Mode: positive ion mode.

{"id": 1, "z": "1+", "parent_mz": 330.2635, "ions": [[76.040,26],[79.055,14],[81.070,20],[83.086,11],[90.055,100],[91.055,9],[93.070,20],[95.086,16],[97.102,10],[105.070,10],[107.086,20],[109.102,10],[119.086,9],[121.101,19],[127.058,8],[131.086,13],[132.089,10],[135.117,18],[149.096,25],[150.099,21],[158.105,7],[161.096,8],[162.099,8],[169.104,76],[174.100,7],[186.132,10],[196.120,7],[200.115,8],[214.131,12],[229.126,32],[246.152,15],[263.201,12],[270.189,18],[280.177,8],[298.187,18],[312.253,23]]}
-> C18H36NO4+; most likely C18H35NO4 as [M+H]+. No structure assigned. Class: Carboxylic acids and derivatives. Estimated probability 0.97. Retention time: 10.5 min.
Peak formulas, by exact mass: m/z 312.253 C18H34NO3+; m/z 263.201 C17H27O2+; m/z 161.096 C11H13O+; m/z 135.117 C10H15+; m/z 119.086 C9H11+; m/z 109.102 C8H13+; m/z 107.086 C8H11+; m/z 105.070 C8H9+; m/z 97.102 C7H13+; m/z 95.086 C7H11+; m/z 93.070 C7H9+; m/z 91.055 C7H7+; m/z 90.055 C3H8NO2+; m/z 83.086 C6H11+; m/z 81.070 C6H9+; m/z 79.055 C6H7+; m/z 76.040 C2H6NO2+

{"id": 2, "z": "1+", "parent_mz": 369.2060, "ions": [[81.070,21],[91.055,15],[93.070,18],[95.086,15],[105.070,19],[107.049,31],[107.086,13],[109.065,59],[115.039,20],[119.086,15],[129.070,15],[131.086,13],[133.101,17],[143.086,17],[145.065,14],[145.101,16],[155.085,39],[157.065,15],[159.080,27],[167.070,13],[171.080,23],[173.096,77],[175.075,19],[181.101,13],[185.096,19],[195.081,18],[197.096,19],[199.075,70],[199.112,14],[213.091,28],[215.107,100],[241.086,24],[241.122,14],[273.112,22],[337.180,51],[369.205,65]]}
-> Ion formula C23H29O4+; adduct and structure open. Estimated probability 0.93. Retention time: 10.5 min.
Peak formulas, by exact mass: m/z 369.205 C23H29O4+ (precursor); m/z 337.180 C22H25O3+; m/z 273.112 C16H17O4+; m/z 241.122 C16H17O2+; m/z 241.086 C15H13O3+; m/z 215.107 C14H15O2+; m/z 213.091 C14H13O2+; m/z 199.112 C14H15O+; m/z 199.075 C13H11O2+; m/z 197.096 C14H13O+; m/z 195.081 C14H11O+; m/z 185.096 C13H13O+; m/z 181.101 C14H13+; m/z 175.075 C11H11O2+; m/z 173.096 C12H13O+; m/z 171.080 C12H11O+; m/z 167.070 C9H11O3+; m/z 159.080 C11H11O+; m/z 157.065 C11H9O+; m/z 155.085 C12H11+; m/z 145.065 C10H9O+; m/z 143.086 C11H11+; m/z 129.070 C10H9+; m/z 119.086 C9H11+; m/z 115.039 C5H7O3+; m/z 109.065 C7H9O+; m/z 107.086 C8H11+; m/z 107.049 C7H7O+; m/z 105.070 C8H9+; m/z 95.086 C7H11+; m/z 93.070 C7H9+; m/z 91.055 C7H7+; m/z 81.070 C6H9+

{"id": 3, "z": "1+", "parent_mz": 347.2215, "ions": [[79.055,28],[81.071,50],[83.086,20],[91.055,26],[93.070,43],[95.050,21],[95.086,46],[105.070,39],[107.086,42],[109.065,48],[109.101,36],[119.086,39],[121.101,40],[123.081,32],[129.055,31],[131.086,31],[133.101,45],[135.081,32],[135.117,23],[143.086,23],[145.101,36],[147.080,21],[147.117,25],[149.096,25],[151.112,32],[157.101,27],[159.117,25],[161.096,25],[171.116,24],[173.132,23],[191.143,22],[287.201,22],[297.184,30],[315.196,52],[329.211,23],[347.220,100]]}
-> Ion formula C21H31O4+; adduct and structure open. Estimated probability 1.00. Retention time: 10.5 min.
Peak formulas, by exact mass: m/z 347.220 C21H31O4+ (precursor); m/z 329.211 C21H29O3+; m/z 315.196 C20H27O3+; m/z 297.184 C20H25O2+; m/z 287.201 C19H27O2+; m/z 191.143 C13H19O+; m/z 173.132 C13H17+; m/z 171.116 C13H15+; m/z 161.096 C11H13O+; m/z 159.117 C12H15+; m/z 157.101 C12H13+; m/z 151.112 C10H15O+; m/z 147.117 C11H15+; m/z 147.080 C10H11O+; m/z 143.086 C11H11+; m/z 135.117 C10H15+; m/z 129.055 C6H9O3+; m/z 123.081 C8H11O+; m/z 119.086 C9H11+; m/z 109.101 C8H13+; m/z 109.065 C7H9O+; m/z 107.086 C8H11+; m/z 105.070 C8H9+; m/z 95.086 C7H11+; m/z 95.050 C6H7O+; m/z 93.070 C7H9+; m/z 91.055 C7H7+; m/z 83.086 C6H11+; m/z 81.071 C6H9+; m/z 79.055 C6H7+

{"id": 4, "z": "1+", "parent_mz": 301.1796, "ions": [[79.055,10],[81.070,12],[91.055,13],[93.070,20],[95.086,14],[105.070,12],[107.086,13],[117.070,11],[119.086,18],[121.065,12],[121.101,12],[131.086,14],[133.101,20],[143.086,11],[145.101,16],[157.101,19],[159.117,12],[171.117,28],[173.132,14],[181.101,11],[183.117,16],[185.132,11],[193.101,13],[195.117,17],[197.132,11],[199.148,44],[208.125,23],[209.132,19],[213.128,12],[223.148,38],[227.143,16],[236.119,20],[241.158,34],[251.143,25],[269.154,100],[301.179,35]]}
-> Ion formula C19H25O3+; adduct and structure open. Estimated probability 1.00. Retention time: 10.5 min.
Peak formulas, by exact mass: m/z 301.179 C19H25O3+ (precursor); m/z 269.154 C18H21O2+; m/z 251.143 C18H19O+; m/z 241.158 C17H21O+; m/z 236.119 C17H16O+•; m/z 227.143 C16H19O+; m/z 223.148 C17H19+; m/z 213.128 C15H17O+; m/z 209.132 C16H17+; m/z 208.125 C16H16+•; m/z 199.148 C15H19+; m/z 197.132 C15H17+; m/z 195.117 C15H15+; m/z 185.132 C14H17+; m/z 183.117 C14H15+; m/z 181.101 C14H13+; m/z 173.132 C13H17+; m/z 171.117 C13H15+; m/z 159.117 C12H15+; m/z 157.101 C12H13+; m/z 143.086 C11H11+; m/z 121.065 C8H9O+; m/z 119.086 C9H11+; m/z 117.070 C9H9+; m/z 107.086 C8H11+; m/z 105.070 C8H9+; m/z 95.086 C7H11+; m/z 93.070 C7H9+; m/z 91.055 C7H7+; m/z 81.070 C6H9+; m/z 79.055 C6H7+

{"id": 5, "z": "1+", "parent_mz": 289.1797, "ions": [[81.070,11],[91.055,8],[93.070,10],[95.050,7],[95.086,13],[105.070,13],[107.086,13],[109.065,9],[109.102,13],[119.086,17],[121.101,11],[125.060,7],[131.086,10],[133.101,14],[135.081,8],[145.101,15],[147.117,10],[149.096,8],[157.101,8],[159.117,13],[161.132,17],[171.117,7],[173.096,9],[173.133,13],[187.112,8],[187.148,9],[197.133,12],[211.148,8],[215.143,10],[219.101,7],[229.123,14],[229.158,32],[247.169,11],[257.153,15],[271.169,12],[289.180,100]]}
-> Level 3: related to the [M+H]+ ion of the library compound, CC(=O)OCC(=CC(=O)O)CCC1=C(C)CC(=O)C2C(C)(C)CCCC12C, with -C4H8O2 (-88.0524 Da). Ion C18H25O3+, neutral C18H24O3. The link is tentative. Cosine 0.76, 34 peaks. Retention time: 10.5 min.
Peak formulas, by exact mass: m/z 289.180 C18H25O3+ (precursor); m/z 229.158 C16H21O+; m/z 229.123 C15H17O2+; m/z 211.148 C16H19+; m/z 187.148 C14H19+; m/z 173.133 C13H17+; m/z 173.096 C12H13O+; m/z 171.117 C13H15+; m/z 161.132 C12H17+; m/z 159.117 C12H15+; m/z 157.101 C12H13+; m/z 147.117 C11H15+; m/z 119.086 C9H11+; m/z 109.102 C8H13+; m/z 109.065 C7H9O+; m/z 107.086 C8H11+; m/z 105.070 C8H9+; m/z 95.086 C7H11+; m/z 95.050 C6H7O+; m/z 93.070 C7H9+; m/z 91.055 C7H7+; m/z 81.070 C6H9+

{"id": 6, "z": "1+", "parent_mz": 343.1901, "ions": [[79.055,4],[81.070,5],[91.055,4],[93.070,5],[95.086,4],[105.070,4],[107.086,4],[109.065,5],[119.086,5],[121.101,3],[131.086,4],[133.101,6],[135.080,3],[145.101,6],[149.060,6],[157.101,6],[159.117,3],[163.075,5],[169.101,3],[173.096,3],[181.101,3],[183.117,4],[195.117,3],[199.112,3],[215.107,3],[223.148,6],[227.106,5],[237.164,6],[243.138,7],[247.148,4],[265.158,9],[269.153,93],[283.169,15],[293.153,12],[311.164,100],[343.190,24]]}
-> Ion formula C21H27O4+; adduct and structure open. Estimated probability 1.00. Retention time: 10.5 min.
Peak formulas, by exact mass: m/z 343.190 C21H27O4+ (precursor); m/z 311.164 C20H23O3+; m/z 293.153 C20H21O2+; m/z 283.169 C19H23O2+; m/z 269.153 C18H21O2+; m/z 265.158 C19H21O+; m/z 243.138 C16H19O2+; m/z 237.164 C18H21+; m/z 227.106 C15H15O2+; m/z 223.148 C17H19+; m/z 163.075 C10H11O2+; m/z 157.101 C12H13+; m/z 149.060 C9H9O2+; m/z 119.086 C9H11+; m/z 109.065 C7H9O+; m/z 105.070 C8H9+; m/z 95.086 C7H11+; m/z 93.070 C7H9+; m/z 81.070 C6H9+

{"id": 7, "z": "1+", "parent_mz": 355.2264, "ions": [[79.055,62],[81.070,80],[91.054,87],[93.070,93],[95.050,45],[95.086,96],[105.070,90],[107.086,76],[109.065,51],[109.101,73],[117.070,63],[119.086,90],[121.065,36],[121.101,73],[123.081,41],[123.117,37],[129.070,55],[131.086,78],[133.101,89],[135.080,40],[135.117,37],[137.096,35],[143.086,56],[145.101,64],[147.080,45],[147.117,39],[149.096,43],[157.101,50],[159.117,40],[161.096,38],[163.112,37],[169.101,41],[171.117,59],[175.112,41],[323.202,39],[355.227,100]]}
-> Ion formula C23H31O3+; adduct and structure open. Estimated probability 1.00. Retention time: 10.5 min.
Peak formulas, by exact mass: m/z 355.227 C23H31O3+ (precursor); m/z 175.112 C12H15O+; m/z 171.117 C13H15+; m/z 169.101 C13H13+; m/z 163.112 C11H15O+; m/z 161.096 C11H13O+; m/z 159.117 C12H15+; m/z 157.101 C12H13+; m/z 147.117 C11H15+; m/z 147.080 C10H11O+; m/z 143.086 C11H11+; m/z 137.096 C9H13O+; m/z 135.117 C10H15+; m/z 129.070 C10H9+; m/z 123.117 C9H15+; m/z 123.081 C8H11O+; m/z 121.065 C8H9O+; m/z 119.086 C9H11+; m/z 117.070 C9H9+; m/z 109.101 C8H13+; m/z 109.065 C7H9O+; m/z 107.086 C8H11+; m/z 105.070 C8H9+; m/z 95.086 C7H11+; m/z 95.050 C6H7O+; m/z 93.070 C7H9+; m/z 91.054 C7H7+; m/z 81.070 C6H9+; m/z 79.055 C6H7+

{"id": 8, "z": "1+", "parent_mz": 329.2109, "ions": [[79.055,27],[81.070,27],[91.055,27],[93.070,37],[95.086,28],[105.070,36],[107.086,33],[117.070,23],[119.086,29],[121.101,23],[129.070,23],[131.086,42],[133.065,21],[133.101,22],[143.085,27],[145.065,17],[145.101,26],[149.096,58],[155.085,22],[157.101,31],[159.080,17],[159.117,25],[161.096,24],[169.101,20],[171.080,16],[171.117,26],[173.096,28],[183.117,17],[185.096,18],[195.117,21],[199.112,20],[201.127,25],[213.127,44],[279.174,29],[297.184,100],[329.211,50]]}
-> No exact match. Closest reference: 9-hydroxy-1,4a-dimethyl-7-propan-2-yl-2,3,4,9,10,10a-hexahydrophenanthrene-1-carboxylic acid, CC(C)c1ccc2c(c1)C(O)CC1C(C)(C(=O)O)CCCC21C ([M+H]+ 317.2111), shifted by +12.0000 (+C). So [M+H]+ of C21H28O3. Treat the relationship as a lead only. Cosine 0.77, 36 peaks. Possibly an in-source product of scan 3. Retention time: 10.5 min.
Peak formulas, by exact mass: m/z 329.211 C21H29O3+ (precursor); m/z 213.127 C15H17O+; m/z 201.127 C14H17O+; m/z 199.112 C14H15O+; m/z 195.117 C15H15+; m/z 185.096 C13H13O+; m/z 183.117 C14H15+; m/z 173.096 C12H13O+; m/z 171.117 C13H15+; m/z 171.080 C12H11O+; m/z 169.101 C13H13+; m/z 161.096 C11H13O+; m/z 159.117 C12H15+; m/z 159.080 C11H11O+; m/z 157.101 C12H13+; m/z 155.085 C12H11+; m/z 145.065 C10H9O+; m/z 143.085 C11H11+; m/z 133.065 C9H9O+; m/z 129.070 C10H9+; m/z 119.086 C9H11+; m/z 117.070 C9H9+; m/z 107.086 C8H11+; m/z 105.070 C8H9+; m/z 95.086 C7H11+; m/z 93.070 C7H9+; m/z 91.055 C7H7+; m/z 81.070 C6H9+; m/z 79.055 C6H7+

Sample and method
Source given for the study: environmental samples
Instrument: Q Exactive
Preparation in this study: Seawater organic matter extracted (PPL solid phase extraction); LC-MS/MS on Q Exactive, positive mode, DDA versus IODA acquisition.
Method: IODA acquisition, positive mode
Material: seawater dissolved organic matter
Data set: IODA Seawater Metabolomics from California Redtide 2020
